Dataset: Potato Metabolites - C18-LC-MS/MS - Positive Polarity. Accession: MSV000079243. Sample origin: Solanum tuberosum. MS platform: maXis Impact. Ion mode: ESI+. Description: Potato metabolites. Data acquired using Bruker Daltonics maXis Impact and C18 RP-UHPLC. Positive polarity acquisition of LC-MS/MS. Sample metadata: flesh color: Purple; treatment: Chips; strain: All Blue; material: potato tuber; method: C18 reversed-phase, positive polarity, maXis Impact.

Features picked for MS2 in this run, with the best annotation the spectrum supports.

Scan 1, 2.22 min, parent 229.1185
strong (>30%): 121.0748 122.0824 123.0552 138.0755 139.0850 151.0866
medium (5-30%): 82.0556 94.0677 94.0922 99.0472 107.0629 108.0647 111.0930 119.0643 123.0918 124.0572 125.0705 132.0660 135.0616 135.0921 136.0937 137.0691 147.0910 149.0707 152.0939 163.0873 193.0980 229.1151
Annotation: Likely formula C10H16N2O4 ([M+H]+, ion C10H17N2O4+). Class: Diazines. Confidence 0.96.
Candidates for C10H16N2O4 [M+H]+, with the chance of each: 1-(5-ethylpyrazin-2-yl)butane-1,2,3,4-tetrol, CCc1cnc(C(O)C(O)C(O)CO)cn1, p=0.18; 1-(6-ethylpyrazin-2-yl)butane-1,2,3,4-tetrol, CCc1cncc(C(O)C(O)C(O)CO)n1, p=0.14; 1-(5,6-dimethylpyrazin-2-yl)butane-1,2,3,4-tetrol, Cc1ncc(C(O)C(O)C(O)CO)nc1C, p=0.04; none of these, p=0.64
Annotated peaks: 193.0980: C10H13N2O2+ (loss of 2 H2O); 163.0873: C9H11N2O+ (loss of CH6O3); 152.0939: C8H12N2O+•; 151.0866: C8H11N2O+ (loss of C2H6O3); 149.0707: C8H9N2O+ (loss of C2H8O3); 147.0910: C9H11N2+ (loss of CH6O4); 138.0755: C4H12NO4+ (loss of C6H5N); 135.0921: C8H11N2+ (loss of C2H6O4); 132.0660: C5H10NO3+ (loss of C5H7NO); 125.0705: C6H9N2O+; 123.0918: C7H11N2+; 123.0552: C6H7N2O+; 121.0748: C7H9N2+; 108.0647: C3H10NO3+

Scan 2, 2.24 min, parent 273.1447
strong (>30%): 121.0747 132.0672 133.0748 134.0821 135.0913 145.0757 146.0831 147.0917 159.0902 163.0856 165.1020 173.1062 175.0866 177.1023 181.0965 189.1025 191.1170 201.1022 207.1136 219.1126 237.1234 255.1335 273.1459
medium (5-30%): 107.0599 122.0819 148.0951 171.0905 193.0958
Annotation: Likely formula C12H20N2O5 ([M+H]+, ion C12H21N2O5+). Confidence 0.99.
Candidates for C12H20N2O5 [M+H]+, with the chance of each: 4-[5-(3,4-dihydroxybutyl)pyrazin-2-yl]butane-1,2,3-triol, OCC(O)CCc1cnc(CC(O)C(O)CO)cn1, p=0.18; none of these, p=0.82
Annotated peaks: 273.1459: C12H21N2O5+ precursor; 255.1335: C12H19N2O4+ (loss of H2O); 237.1234: C12H17N2O3+ (loss of 2 H2O); 219.1126: C12H15N2O2+ (loss of 3 H2O); 207.1136: C11H15N2O2+ (loss of CH6O3); 201.1022: C12H13N2O+ (loss of H8O4); 193.0958: C10H13N2O2+ (loss of C2H8O3); 191.1170: C11H15N2O+ (loss of CH6O4); 189.1025: C11H13N2O+ (loss of CH8O4); 181.0965: C9H13N2O2+ (loss of C3H8O3); 177.1023: C10H13N2O+ (loss of C2H8O4); 175.0866: C10H11N2O+ (loss of C2H10O4); 173.1062: C11H13N2+; 171.0905: C11H11N2+; 165.1020: C9H13N2O+; 163.0856: C9H11N2O+; 147.0917: C9H11N2+; 146.0831: C9H10N2+•; 145.0757: C9H9N2+; 135.0913: C8H11N2+; 134.0821: C5H12NO3+; 133.0748: C8H9N2+; 132.0672: C8H8N2+•; 122.0819: C4H12NO3+; 107.0599: C6H7N2+

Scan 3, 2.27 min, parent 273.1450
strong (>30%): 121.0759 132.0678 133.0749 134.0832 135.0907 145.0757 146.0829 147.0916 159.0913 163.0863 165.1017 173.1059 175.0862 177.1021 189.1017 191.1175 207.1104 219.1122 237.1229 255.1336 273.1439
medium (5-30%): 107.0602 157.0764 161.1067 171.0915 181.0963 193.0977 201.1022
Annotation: Likely formula C12H20N2O5 ([M+H]+, ion C12H21N2O5+). Class: Diazines. Confidence 0.99.
Candidates for C12H20N2O5 [M+H]+, with the chance of each: 4-[5-(3,4-dihydroxybutyl)pyrazin-2-yl]butane-1,2,3-triol, OCC(O)CCc1cnc(CC(O)C(O)CO)cn1, p=0.18; none of these, p=0.82
Annotated peaks: 273.1439: C12H21N2O5+ precursor; 255.1336: C12H19N2O4+ (loss of H2O); 237.1229: C12H17N2O3+ (loss of 2 H2O); 219.1122: C12H15N2O2+ (loss of 3 H2O); 201.1022: C12H13N2O+ (loss of H8O4); 193.0977: C10H13N2O2+ (loss of C2H8O3); 191.1175: C11H15N2O+ (loss of CH6O4); 189.1017: C11H13N2O+ (loss of CH8O4); 181.0963: C9H13N2O2+ (loss of C3H8O3); 177.1021: C10H13N2O+ (loss of C2H8O4); 175.0862: C10H11N2O+ (loss of C2H10O4); 173.1059: C11H13N2+; 171.0915: C11H11N2+; 165.1017: C9H13N2O+; 163.0863: C9H11N2O+; 161.1067: C10H13N2+; 159.0913: C10H11N2+; 157.0764: C10H9N2+; 147.0916: C9H11N2+; 146.0829: C9H10N2+•; 145.0757: C9H9N2+; 135.0907: C8H11N2+; 134.0832: C8H10N2+•; 133.0749: C8H9N2+; 132.0678: C8H8N2+•; 121.0759: C7H9N2+; 107.0602: C6H7N2+

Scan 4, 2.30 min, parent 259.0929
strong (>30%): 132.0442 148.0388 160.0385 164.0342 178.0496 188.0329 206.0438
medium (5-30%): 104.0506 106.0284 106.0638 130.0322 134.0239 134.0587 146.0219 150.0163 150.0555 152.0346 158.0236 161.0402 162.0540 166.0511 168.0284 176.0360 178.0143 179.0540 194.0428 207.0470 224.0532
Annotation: The ion is C10H15N2O6+. Confidence 0.99.
Annotated peaks: 206.0438: C10H8NO4+ (loss of 2 H2O + NH3); 188.0329: C10H6NO3+ (loss of H9NO3); 178.0496: C9H8NO3+ (loss of CH7NO3); 168.0284: C7H6NO4+ (loss of C3H9NO2); 164.0342: C8H6NO3+ (loss of C2H9NO3); 162.0540: C9H8NO2+ (loss of CH7NO4); 160.0385: C9H6NO2+ (loss of CH9NO4); 152.0346: C7H6NO3+; 150.0555: C8H8NO2+; 148.0388: C8H6NO2+; 134.0587: C8H8NO+; 134.0239: C7H4NO2+; 132.0442: C8H6NO+; 106.0284: C6H4NO+; 104.0506: C7H6N+

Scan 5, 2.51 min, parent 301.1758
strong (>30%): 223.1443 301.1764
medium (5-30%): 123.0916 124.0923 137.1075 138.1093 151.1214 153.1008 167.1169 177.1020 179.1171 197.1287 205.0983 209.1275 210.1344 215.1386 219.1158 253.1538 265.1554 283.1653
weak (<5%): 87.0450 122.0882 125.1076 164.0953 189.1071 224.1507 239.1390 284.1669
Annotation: Formula C14H24N2O5 ([M+H]+), rings plus double bonds: 4. No structure assigned.
Annotated peaks: 301.1764: C14H25N2O5+ precursor; 283.1653: C14H23N2O4+ (loss of H2O); 265.1554: C14H21N2O3+ (loss of 2 H2O); 253.1538: C13H21N2O3+ (loss of CH4O2); 239.1390: C12H19N2O3+ (loss of C2H6O2); 224.1507: C9H22NO5+ (loss of C5H3N); 223.1443: C12H19N2O2+ (loss of C2H6O3); 215.1386: C10H19N2O3+ (loss of C4H6O2); 210.1344: C8H20NO5+ (loss of C6H5N); 209.1275: C11H17N2O2+ (loss of C3H8O3); 205.0983: C11H13N2O2+ (loss of C3H12O3); 197.1287: C10H17N2O2+; 179.1171: C10H15N2O+; 167.1169: C9H15N2O+; 164.0953: C9H12N2O+•; 137.1075: C8H13N2+; 125.1076: C7H13N2+; 123.0916: C7H11N2+; 87.0450: C4H7O2+

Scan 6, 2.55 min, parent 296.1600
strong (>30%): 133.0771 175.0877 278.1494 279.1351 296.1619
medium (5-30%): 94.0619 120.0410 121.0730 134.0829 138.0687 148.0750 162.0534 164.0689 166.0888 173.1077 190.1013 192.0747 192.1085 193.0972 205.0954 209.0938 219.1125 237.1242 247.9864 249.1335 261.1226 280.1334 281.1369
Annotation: Likely formula C14H21N3O4 ([M+H]+, ion C14H22N3O4+). Confidence 0.83.
Annotated peaks: 296.1619: C14H22N3O4+ precursor; 279.1351: C14H19N2O4+ (loss of NH3); 278.1494: C14H20N3O3+ (loss of H2O); 261.1226: C14H17N2O3+ (loss of H2O + NH3); 237.1242: C12H17N2O3+ (loss of C2H5NO); 219.1125: C12H15N2O2+ (loss of C2H7NO2); 209.0938: C13H11N3+•; 193.0972: C10H13N2O2+; 175.0877: C10H11N2O+; 173.1077: C11H13N2+; 148.0750: C9H10NO+; 138.0687: C8H10O2+•; 133.0771: C8H9N2+

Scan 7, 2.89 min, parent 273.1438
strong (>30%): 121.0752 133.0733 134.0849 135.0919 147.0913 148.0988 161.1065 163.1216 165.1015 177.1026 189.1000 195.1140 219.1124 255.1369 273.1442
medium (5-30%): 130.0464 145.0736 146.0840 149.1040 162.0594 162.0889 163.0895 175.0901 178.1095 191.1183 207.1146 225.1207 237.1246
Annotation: Likely formula C12H20N2O5 ([M+H]+, ion C12H21N2O5+). Confidence 0.92.
Candidates for C12H20N2O5 [M+H]+, with the chance of each: 4-[5-(3,4-dihydroxybutyl)pyrazin-2-yl]butane-1,2,3-triol, OCC(O)CCc1cnc(CC(O)C(O)CO)cn1, p=0.18; none of these, p=0.82
Annotated peaks: 273.1442: C12H21N2O5+ precursor; 237.1246: C12H17N2O3+ (loss of 2 H2O); 219.1124: C12H15N2O2+ (loss of 3 H2O); 195.1140: C10H15N2O2+ (loss of C2H6O3); 191.1183: C11H15N2O+ (loss of CH6O4); 178.1095: C10H14N2O+•; 177.1026: C10H13N2O+ (loss of C2H8O4); 165.1015: C9H13N2O+; 161.1065: C10H13N2+; 148.0988: C9H12N2+•; 147.0913: C9H11N2+; 146.0840: C9H10N2+•; 135.0919: C8H11N2+; 134.0849: C8H10N2+•; 121.0752: C7H9N2+

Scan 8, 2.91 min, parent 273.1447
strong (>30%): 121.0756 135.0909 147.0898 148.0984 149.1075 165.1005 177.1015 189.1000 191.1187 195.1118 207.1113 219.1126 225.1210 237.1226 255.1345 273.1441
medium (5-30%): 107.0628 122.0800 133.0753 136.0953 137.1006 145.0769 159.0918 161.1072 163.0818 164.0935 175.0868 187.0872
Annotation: Likely formula C12H20N2O5 ([M+H]+, ion C12H21N2O5+). Class: Diazines. Confidence 0.95.
Candidates for C12H20N2O5 [M+H]+, with the chance of each: 4-[5-(3,4-dihydroxybutyl)pyrazin-2-yl]butane-1,2,3-triol, OCC(O)CCc1cnc(CC(O)C(O)CO)cn1, p=0.18; none of these, p=0.82
Annotated peaks: 273.1441: C12H21N2O5+ precursor; 255.1345: C12H19N2O4+ (loss of H2O); 237.1226: C12H17N2O3+ (loss of 2 H2O); 219.1126: C12H15N2O2+ (loss of 3 H2O); 207.1113: C11H15N2O2+ (loss of CH6O3); 195.1118: C10H15N2O2+ (loss of C2H6O3); 191.1187: C11H15N2O+ (loss of CH6O4); 187.0872: C11H11N2O+ (loss of CH10O4); 177.1015: C10H13N2O+ (loss of C2H8O4); 175.0868: C10H11N2O+ (loss of C2H10O4); 164.0935: C9H12N2O+•; 161.1072: C10H13N2+; 159.0918: C10H11N2+; 149.1075: C9H13N2+; 148.0984: C9H12N2+•; 145.0769: C9H9N2+; 135.0909: C8H11N2+; 133.0753: C8H9N2+; 121.0756: C7H9N2+

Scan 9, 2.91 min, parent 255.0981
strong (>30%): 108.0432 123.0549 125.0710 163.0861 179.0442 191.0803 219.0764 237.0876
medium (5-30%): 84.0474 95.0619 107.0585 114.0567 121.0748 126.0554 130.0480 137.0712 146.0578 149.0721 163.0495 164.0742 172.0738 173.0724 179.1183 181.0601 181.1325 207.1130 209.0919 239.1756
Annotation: Ion formula probably C11H15N2O5+. Confidence 0.88.
Annotated peaks: 237.0876: C11H13N2O4+ (loss of H2O); 219.0764: C11H11N2O3+ (loss of 2 H2O); 209.0919: C10H13N2O3+ (loss of CH2O2); 191.0803: C10H11N2O2+ (loss of CH2O2 + H2O); 181.0601: C8H9N2O3+ (loss of C3H6O2); 179.0442: C8H7N2O3+ (loss of C3H8O2); 163.0861: C9H11N2O+ (loss of C2H4O4); 163.0495: C8H7N2O2+ (loss of C3H8O3); 137.0712: C7H9N2O+; 126.0554: C6H8NO2+; 125.0710: C6H9N2O+; 123.0549: C6H7N2O+; 121.0748: C7H9N2+; 108.0432: C6H6NO+

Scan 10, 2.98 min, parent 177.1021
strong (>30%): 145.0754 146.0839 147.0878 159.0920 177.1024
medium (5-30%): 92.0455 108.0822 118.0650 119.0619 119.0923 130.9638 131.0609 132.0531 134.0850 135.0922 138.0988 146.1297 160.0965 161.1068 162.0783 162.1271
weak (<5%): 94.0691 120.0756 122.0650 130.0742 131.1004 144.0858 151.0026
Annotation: Likely formula C10H12N2O ([M+H]+, ion C10H13N2O+). Confidence 0.98.
Annotated peaks: 177.1024: C10H13N2O+ precursor; 159.0920: C10H11N2+ (loss of H2O); 146.0839: C9H10N2+•; 145.0754: C9H9N2+ (loss of CH4O); 135.0922: C8H11N2+ (loss of C2H2O); 131.0609: C8H7N2+ (loss of C2H6O); 118.0650: C8H8N+ (loss of C2H5NO)

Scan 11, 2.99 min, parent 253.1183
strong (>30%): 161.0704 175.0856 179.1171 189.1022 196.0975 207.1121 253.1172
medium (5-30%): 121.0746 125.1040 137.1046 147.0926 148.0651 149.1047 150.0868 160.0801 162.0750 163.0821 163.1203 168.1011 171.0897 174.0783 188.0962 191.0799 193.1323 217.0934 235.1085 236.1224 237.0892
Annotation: Likely formula C12H16N2O4 ([M+H]+, ion C12H17N2O4+). Confidence 0.88.
Candidates for C12H16N2O4 [M+H]+, with the chance of each: 3-ethyl-2,5-pyrazinedipropanoic acid, CCc1nc(CCC(=O)O)cnc1CCC(=O)O, p=0.41; Cc1nc(CCC(=O)O)c(C)nc1CCC(=O)O, p=0.05; none of these, p=0.54
Annotated peaks: 253.1172: C12H17N2O4+ precursor; 235.1085: C12H15N2O3+ (loss of H2O); 207.1121: C11H15N2O2+ (loss of CH2O2); 196.0975: C10H14NO3+ (loss of C2H3NO); 191.0799: C10H11N2O2+ (loss of C2H6O2); 189.1022: C11H13N2O+ (loss of CH2O2 + H2O); 179.1171: C10H15N2O+ (loss of C2H2O3); 175.0856: C10H11N2O+ (loss of C2H6O3); 174.0783: C10H10N2O+•; 168.1011: C9H14NO2+ (loss of C3H3NO2); 161.0704: C9H9N2O+ (loss of C3H8O3); 147.0926: C9H11N2+

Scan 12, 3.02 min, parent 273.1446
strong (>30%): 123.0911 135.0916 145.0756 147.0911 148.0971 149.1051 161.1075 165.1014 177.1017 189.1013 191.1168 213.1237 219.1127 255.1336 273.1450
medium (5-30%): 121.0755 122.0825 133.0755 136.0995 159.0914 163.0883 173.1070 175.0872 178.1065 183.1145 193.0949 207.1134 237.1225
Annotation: Likely formula C12H20N2O5 ([M+H]+, ion C12H21N2O5+). Confidence 1.00.
Annotated peaks: 273.1450: C12H21N2O5+ precursor; 255.1336: C12H19N2O4+ (loss of H2O); 237.1225: C12H17N2O3+ (loss of 2 H2O); 219.1127: C12H15N2O2+ (loss of 3 H2O); 213.1237: C10H17N2O3+ (loss of C2H4O2); 207.1134: C11H15N2O2+ (loss of CH6O3); 191.1168: C11H15N2O+ (loss of CH6O4); 189.1013: C11H13N2O+ (loss of CH8O4); 177.1017: C10H13N2O+ (loss of C2H8O4); 175.0872: C10H11N2O+ (loss of C2H10O4); 173.1070: C11H13N2+; 165.1014: C9H13N2O+; 161.1075: C10H13N2+; 159.0914: C10H11N2+; 147.0911: C9H11N2+; 145.0756: C9H9N2+; 136.0995: C8H12N2+•; 135.0916: C8H11N2+; 133.0755: C8H9N2+; 123.0911: C7H11N2+; 122.0825: C7H10N2+•; 121.0755: C7H9N2+

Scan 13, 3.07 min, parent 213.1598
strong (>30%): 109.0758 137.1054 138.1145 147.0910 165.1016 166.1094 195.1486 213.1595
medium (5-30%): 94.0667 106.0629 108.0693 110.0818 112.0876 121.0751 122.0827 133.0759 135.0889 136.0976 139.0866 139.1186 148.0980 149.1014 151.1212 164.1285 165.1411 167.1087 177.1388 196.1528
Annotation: The ion is C11H21N2O2+. Class: Azoles. Confidence 0.99.
Annotated peaks: 213.1595: C11H21N2O2+ precursor; 195.1486: C11H19N2O+ (loss of H2O); 177.1388: C11H17N2+ (loss of 2 H2O); 166.1094: C9H14N2O+•; 165.1016: C9H13N2O+ (loss of C2H8O); 147.0910: C9H11N2+ (loss of C2H10O2); 139.0866: C7H11N2O+ (loss of C4H10O); 133.0759: C8H9N2+ (loss of C3H12O2); 122.0827: C7H10N2+•; 109.0758: C6H9N2+

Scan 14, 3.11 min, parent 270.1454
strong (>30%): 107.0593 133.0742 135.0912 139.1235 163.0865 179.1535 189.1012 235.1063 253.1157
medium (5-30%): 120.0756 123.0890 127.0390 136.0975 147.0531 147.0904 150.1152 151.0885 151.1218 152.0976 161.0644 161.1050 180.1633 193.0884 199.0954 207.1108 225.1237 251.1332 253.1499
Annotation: Ion formula probably C12H20N3O4+. Confidence 0.55.
Annotated peaks: 235.1063: C12H15N2O3+ (loss of H2O + NH3); 225.1237: C11H17N2O3+ (loss of CH3NO); 199.0954: C10H15O4+ (loss of C2H5N3); 189.1012: C11H13N2O+ (loss of CH7NO3); 179.1535: C11H19N2+ (loss of CHNO4); 163.0865: C9H11N2O+; 151.1218: C9H15N2+; 150.1152: C9H14N2+•; 147.0904: C9H11N2+; 139.1235: C8H15N2+; 135.0912: C8H11N2+; 127.0390: C6H7O3+; 120.0756: C3H10N3O2+; 107.0593: C6H7N2+

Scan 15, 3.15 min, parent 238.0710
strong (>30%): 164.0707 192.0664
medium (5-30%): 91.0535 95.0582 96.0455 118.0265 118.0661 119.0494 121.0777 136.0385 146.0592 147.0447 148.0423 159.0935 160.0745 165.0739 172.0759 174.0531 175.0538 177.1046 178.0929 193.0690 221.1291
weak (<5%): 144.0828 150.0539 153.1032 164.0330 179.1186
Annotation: Likely formula C11H11NO5 ([M+H]+, ion C11H12NO5+). Confidence 0.95.
Annotated peaks: 192.0664: C10H10NO3+ (loss of CH2O2); 164.0707: C9H10NO2+ (loss of C2H2O3); 164.0330: C8H6NO3+ (loss of C3H6O2); 160.0745: C10H10NO+ (loss of CH2O4); 150.0539: C8H8NO2+ (loss of C3H4O3); 147.0447: C9H7O2+ (loss of C2H5NO3); 146.0592: C9H8NO+ (loss of C2H4O4); 136.0385: C7H6NO2+; 119.0494: C8H7O+; 118.0661: C8H8N+; 96.0455: C5H6NO+; 91.0535: C7H7+

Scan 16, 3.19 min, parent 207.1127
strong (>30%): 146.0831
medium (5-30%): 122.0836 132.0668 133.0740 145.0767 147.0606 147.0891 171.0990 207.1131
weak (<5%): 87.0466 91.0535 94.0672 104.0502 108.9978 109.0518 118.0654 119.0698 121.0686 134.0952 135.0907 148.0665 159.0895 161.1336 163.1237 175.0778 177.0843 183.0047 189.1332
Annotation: Likely formula C11H14N2O2 ([M+H]+, ion C11H15N2O2+). Confidence 0.91.
Annotated peaks: 207.1131: C11H15N2O2+ precursor; 146.0831: C9H10N2+•; 145.0767: C9H9N2+ (loss of C2H6O2); 135.0907: C8H11N2+ (loss of C3H4O2); 134.0952: C9H12N+ (loss of C2H3NO2); 91.0535: C7H7+

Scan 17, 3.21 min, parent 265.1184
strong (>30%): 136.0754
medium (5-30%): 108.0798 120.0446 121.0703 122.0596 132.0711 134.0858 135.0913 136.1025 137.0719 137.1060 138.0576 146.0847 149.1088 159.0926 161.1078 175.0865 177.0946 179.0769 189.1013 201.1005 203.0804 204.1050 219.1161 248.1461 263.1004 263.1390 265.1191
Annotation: Likely formula C13H16N2O4 ([M+H]+, ion C13H17N2O4+). Confidence 0.81.
Annotated peaks: 265.1191: C13H17N2O4+ precursor; 203.0804: C11H11N2O2+ (loss of C2H6O2); 189.1013: C11H13N2O+ (loss of C2H4O3); 175.0865: C10H11N2O+ (loss of C3H6O3); 161.1078: C10H13N2+; 159.0926: C10H11N2+; 137.0719: C7H9N2O+; 136.0754: C8H10NO+; 135.0913: C8H11N2+; 122.0596: C7H8NO+; 120.0446: C7H6NO+; 108.0798: C7H10N+

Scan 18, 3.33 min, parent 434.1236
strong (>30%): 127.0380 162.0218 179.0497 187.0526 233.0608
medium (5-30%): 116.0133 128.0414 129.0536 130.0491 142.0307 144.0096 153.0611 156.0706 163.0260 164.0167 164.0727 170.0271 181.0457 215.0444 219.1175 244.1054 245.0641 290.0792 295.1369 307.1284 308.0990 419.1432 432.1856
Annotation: Likely formula C16H23N3O9S ([M+H]+, ion C16H24N3O9S+). Confidence 0.93.
Annotated peaks: 308.0990: C11H18NO9+; 307.1284: C15H19N2O5+; 290.0792: C10H16N3O5S+; 244.1054: C10H16N2O5+•; 219.1175: C9H19N2O2S+; 215.0444: C11H7N2O3+; 187.0526: C7H11N2O2S+; 181.0457: C4H9N2O6+; 170.0271: C7H8NO2S+; 164.0727: C6H14NO2S+; 164.0167: C8H6NOS+; 162.0218: C5H8NO3S+; 130.0491: C5H8NO3+; 129.0536: C6H9O3+; 127.0380: C6H7O3+

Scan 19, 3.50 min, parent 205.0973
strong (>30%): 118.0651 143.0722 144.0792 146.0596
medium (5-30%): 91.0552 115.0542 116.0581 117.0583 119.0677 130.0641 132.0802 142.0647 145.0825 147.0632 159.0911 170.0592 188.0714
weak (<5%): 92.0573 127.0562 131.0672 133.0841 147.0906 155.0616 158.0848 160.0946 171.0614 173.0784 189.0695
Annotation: [M+H]+, C11H12N2O2, c1(CC(N)C(=O)O)c[nH]c2ccccc12, Tryptophan [level 2].
Annotated peaks: 188.0714: C11H10NO2+ (loss of NH3); 170.0592: C11H8NO+ (loss of H2O + NH3); 159.0911: C10H11N2+ tryptophan immonium; 146.0596: C9H8NO+ (loss of C2H5NO); 143.0722: C10H9N+•; 142.0647: C10H8N+ (loss of CH5NO2); 132.0802: C9H10N+ (loss of C2H3NO2); 130.0641: C9H8N+ indolylmethyl (quinolinium); 118.0651: C8H8N+ (loss of C3H5NO2); 117.0583: C8H7N+•; 115.0542: C9H7+ (loss of C2H6N2O2); 91.0552: C7H7+

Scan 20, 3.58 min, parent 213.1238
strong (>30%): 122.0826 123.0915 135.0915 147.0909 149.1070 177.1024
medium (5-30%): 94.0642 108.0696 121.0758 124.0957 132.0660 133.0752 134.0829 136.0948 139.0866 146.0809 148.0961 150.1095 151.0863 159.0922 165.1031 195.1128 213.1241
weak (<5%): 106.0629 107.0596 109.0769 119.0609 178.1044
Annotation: Likely formula C10H16N2O3 ([M+H]+, ion C10H17N2O3+). Confidence 0.99.
Candidates for C10H16N2O3 [M+H]+, with the chance of each: 4-(5,6-dimethylpyrazin-2-yl)butane-1,2,3-triol, Cc1ncc(CC(O)C(O)CO)nc1C, p=0.13; Cc1cnc(C)c(CC(O)C(O)CO)n1 (in silico), p=0.06; Cc1cnc(CC(O)C(O)CO)c(C)n1 (in silico), p=0.03; none of these, p=0.78
Annotated peaks: 213.1241: C10H17N2O3+ precursor; 195.1128: C10H15N2O2+ (loss of H2O); 177.1024: C10H13N2O+ (loss of 2 H2O); 165.1031: C9H13N2O+ (loss of CH4O2); 159.0922: C10H11N2+ (loss of 3 H2O); 151.0863: C8H11N2O+ (loss of C2H6O2); 149.1070: C9H13N2+ (loss of CH2O2 + H2O); 147.0909: C9H11N2+ (loss of CH6O3); 146.0809: C6H12NO3+ (loss of C4H5N); 139.0866: C7H11N2O+ (loss of C3H6O2); 135.0915: C8H11N2+ (loss of C2H6O3); 133.0752: C8H9N2+ (loss of C2H8O3); 132.0660: C5H10NO3+ (loss of C5H7N); 123.0915: C7H11N2+ (loss of C3H6O3); 122.0826: C7H10N2+•; 121.0758: C7H9N2+ (loss of C3H8O3); 119.0609: C7H7N2+ (loss of C3H10O3); 109.0769: C6H9N2+; 107.0596: C6H7N2+; 94.0642: C6H8N+
